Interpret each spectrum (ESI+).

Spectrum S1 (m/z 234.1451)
(60.045;30) C2H6NO+
(70.066;14) C4H8N+
(72.081;11) C4H10N+
(74.060;7) C3H8NO+
(76.022;10)
(84.045;13) C4H6NO+
(84.081;100) C5H10N+
(86.097;55) C5H12N+
(101.107;9) C5H13N2+
(106.050;5) C3H8NO3+
(110.071;14) C5H8N3+
(129.102;72) C6H13N2O+
(130.050;12) C5H8NO3+
(130.087;37) C6H12NO2+
(136.076;11) C8H10NO+
(144.102;8) C7H14NO2+
(147.113;35) C6H15N2O2+
(148.060;6) C5H10NO4+
(172.953;10)
(216.136;8)
(217.119;5) C9H17N2O4+
(234.146;31) precursor
Interpretation: Ion C9H20N3O4+, likely [M+H]+ of C9H19N3O4; structure open. Class: Carboxylic acids and derivatives. Eluted at 0.3 min.
Chance of each structure for C9H19N3O4 [M+H]+: Seryl-lysine, NCCCCC(NC(=O)C(N)CO)C(=O)O, p=12%; not listed, p=88%

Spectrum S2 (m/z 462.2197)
(56.050;11) C3H6N+
(70.065;18) C4H8N+
(72.081;31) C4H10N+
(84.045;18) C4H6NO+
(84.081;79) C5H10N+
(86.097;67) C5H12N+
(99.055;24) C4H7N2O+
(102.055;56) C4H8NO2+
(110.072;20) C5H8N3+
(129.102;100) C6H13N2O+
(130.086;71) C6H12NO2+
(132.081;12) C9H10N+
(141.066;15) C6H9N2O2+
(147.113;73) C6H15N2O2+
(159.077;81) C6H11N2O3+
(187.072;41) C7H11N2O4+
(187.087;20) C11H11N2O+
(204.134;25) C8H18N3O3+
(258.145;35) C11H20N3O4+
(276.156;15) C11H22N3O5+
(347.194;12) C14H27N4O6+
(462.222;54) precursor
Interpretation: Ion C18H32N5O9+, likely [M+H]+ of C18H31N5O9; structure open. Class: Polypeptides. Eluted at 0.8 min.
Chance of each structure for C18H31N5O9 [M+H]+: CC(NC(=O)C(N)CC(=O)O)C(=O)NC(CCC(=O)O)C(=O)NC(CCCCN)C(=O)O (in silico), p=20%; not listed, p=80%

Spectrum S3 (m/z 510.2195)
(70.065;5) C4H8N+
(84.045;44) C4H6NO+
(86.097;100) C5H12N+
(101.071;46) C4H9N2O+
(102.055;4) C4H8NO2+
(110.071;7) C5H8N3+
(112.039;36) C5H6NO2+
(116.070;4) C5H10NO2+
(121.084;4)
(129.066;75) C5H9N2O2+
(130.050;5) C5H8NO3+
(131.118;24) C6H15N2O+
(136.076;24) C8H10NO+
(165.055;6) C9H9O3+
(182.080;25) C7H10N4O2+•
(198.088;12) C8H12N3O3+
(212.104;5)
(225.124;7) C11H17N2O3+
(240.098;72) C10H14N3O4+
(242.149;21) C11H20N3O3+
(258.108;20) C10H16N3O5+
(329.146;16) C13H21N4O6+
Interpretation: Ion C22H32N5O9+, likely [M+H]+ of C22H31N5O9; structure open. Eluted at 1.2 min.
Chance of each structure for C22H31N5O9 [M+H]+: CC(=O)NC(CO)C(=O)NC(CCC(N)=O)C(=O)NC(C)C(=O)NC(Cc1ccc(O)cc1)C(=O)O (in silico), p=14%; not listed, p=86%

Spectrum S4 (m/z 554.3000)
(70.066;12) C4H8N+
(72.081;10) C4H10N+
(84.081;14) C5H10N+
(86.097;11) C5H12N+
(104.053;10) C4H10NS+
(110.071;100) C5H8N3+
(111.075;7)
(129.102;32) C6H13N2O+
(130.086;11) C6H12NO2+
(135.124;7) C4H15N4O+
(136.076;61) C8H10NO+
(145.177;8)
(147.113;15) C6H15N2O2+
(155.093;14) C6H11N4O+
(198.189;7)
(249.098;16) C11H13N4O3+
(249.160;33) C14H21N2O2+
(266.126;7) C11H16N5O3+
(278.153;33)
(425.234;8)
(485.341;8)
(554.298;39) precursor
Interpretation: Ion C26H44N5O6S+, likely [M+H]+ of C26H43N5O6S; structure open. Class: Polypeptides. Eluted at 1.6 min.

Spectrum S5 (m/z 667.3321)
(70.066;54) C4H8N+
(72.081;60) C4H10N+
(74.060;13) C3H8NO+
(84.045;26) C4H6NO+
(84.081;28) C5H10N+
(86.097;43) C5H12N+
(110.071;13) C5H8N3+
(120.081;100) C8H10N+
(129.102;54) C6H13N2O+
(130.051;9) C5H8NO3+
(130.087;10) C6H12NO2+
(136.076;24) C8H10NO+
(148.061;24)
(173.092;15) C7H13N2O3+
(175.108;11) C7H15N2O3+
(185.093;59) C8H13N2O3+
(186.123;11) C8H16N3O2+
(219.098;35)
(219.149;53) C13H19N2O+
(247.144;16) C14H19N2O2+
(256.129;13) C11H18N3O4+
(431.232;10)
Interpretation: Ion C30H47N6O11+, likely [M+H]+ of C30H46N6O11; structure open. Eluted at 2.2 min.
Chance of each structure for C30H46N6O11 [M+H]+: CC(NC(=O)C(NC(=O)C(NC(=O)C(NC(=O)C(N)Cc1ccccc1)C(C)C)C(C)O)C(C)O)C(=O)NC(CCC(=O)O)C(=O)O (in silico), p=17%; not listed, p=83%

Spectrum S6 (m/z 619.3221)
(56.050;24) C3H6N+
(70.065;39) C4H8N+
(72.081;64) C4H10N+
(74.060;21) C3H8NO+
(75.055;15) C2H7N2O+
(84.045;30) C4H6NO+
(84.081;46) C5H10N+
(86.097;100) C5H12N+
(101.071;32) C4H9N2O+
(102.055;15) C4H8NO2+
(104.053;97) C4H10NS+
(110.071;15) C5H8N3+
(113.071;22) C5H9N2O+
(129.102;84) C6H13N2O+
(130.086;19) C6H12NO2+
(147.113;32) C6H15N2O2+
(186.087;16) C7H12N3O3+
(189.069;23) C7H13N2O2S+
(230.114;23) C9H16N3O4+
(254.150;35) C12H20N3O3+
(258.146;19)
(619.323;47) precursor
Interpretation: Ion C25H47N8O8S+, likely [M+H]+ of C25H46N8O8S; structure open. Class: Polypeptides. Eluted at 2.3 min.

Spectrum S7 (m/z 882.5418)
(70.065;100) C4H8N+
(72.081;99) C4H10N+
(84.045;26) C4H6NO+
(84.081;24) C5H10N+
(86.097;37) C5H12N+
(101.071;53) C4H9N2O+
(110.071;8) C5H8N3+
(129.103;33) C6H13N2O+
(130.087;7) C6H12NO2+
(141.103;11) C7H13N2O+
(147.113;12) C6H15N2O2+
(155.082;10) C7H11N2O2+
(169.097;13) C8H13N2O2+
(182.129;11) C9H16N3O+
(183.113;31) C9H15N2O2+
(183.149;61) C10H19N2O+
(211.145;33) C11H19N2O2+
(228.135;47) C10H18N3O3+
(228.172;11) C11H22N3O2+
(299.210;8)
(339.203;33)
(357.213;11)
Interpretation: The ion is C40H72N11O11+. Class: Polypeptides. Eluted at 2.6 min.

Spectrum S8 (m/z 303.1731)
(57.070;11) C4H9+
(67.055;7) C5H7+
(69.070;28) C5H9+
(81.070;20) C6H9+
(83.086;8) C6H11+
(84.045;10) C4H6NO+
(87.027;22) C4H7S+
(112.039;11) C5H6NO2+
(116.016;8) C4H6NOS+
(116.053;13) C5H10NS+
(124.076;10) C7H10NO+
(130.050;12) C5H8NO3+
(142.160;41) C9H20N+
(144.011;7) C5H6NO2S+
(154.159;6) C10H20N+
(157.105;10) C9H17S+
(162.022;11) C5H8NO3S+
(180.102;69) C10H14NO2+
(200.147;100) C11H22NS+
(200.165;67) C11H22NO2+
(286.147;32) C14H24NO3S+
(303.174;66) precursor
Interpretation: The ion is C14H27N2O3S+. Class: Carboxylic acids and derivatives. Eluted at 4.9 min.

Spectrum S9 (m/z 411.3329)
(62.953;4)
(66.054;4)
(70.066;24) C4H8N+
(72.081;6) C4H10N+
(81.070;6) C6H9+
(86.097;8) C5H12N+
(95.086;9) C7H11+
(104.107;39) C5H14NO+
(112.087;6) C5H10N3+
(115.087;11) C5H11N2O+
(116.071;19) C5H10NO2+
(158.093;45) C6H12N3O2+
(175.119;10) C6H15N4O2+
(184.074;29)
(243.928;5)
(256.252;6)
(259.087;7)
(352.285;6) C21H38NO3+
(353.202;11)
(394.309;6)
(404.480;6)
(411.331;100) precursor
Interpretation: Best formula C22H42N4O3 as [M+H]+; not identified further. Eluted at 5.6 min.

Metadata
Species: Mus musculus
Instrument: Q Exactive
Material: colon
Method: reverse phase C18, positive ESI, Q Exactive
Extract: methanol-water (1:1)
Data set: ABX 3D Mouse Plates 1-16
Repository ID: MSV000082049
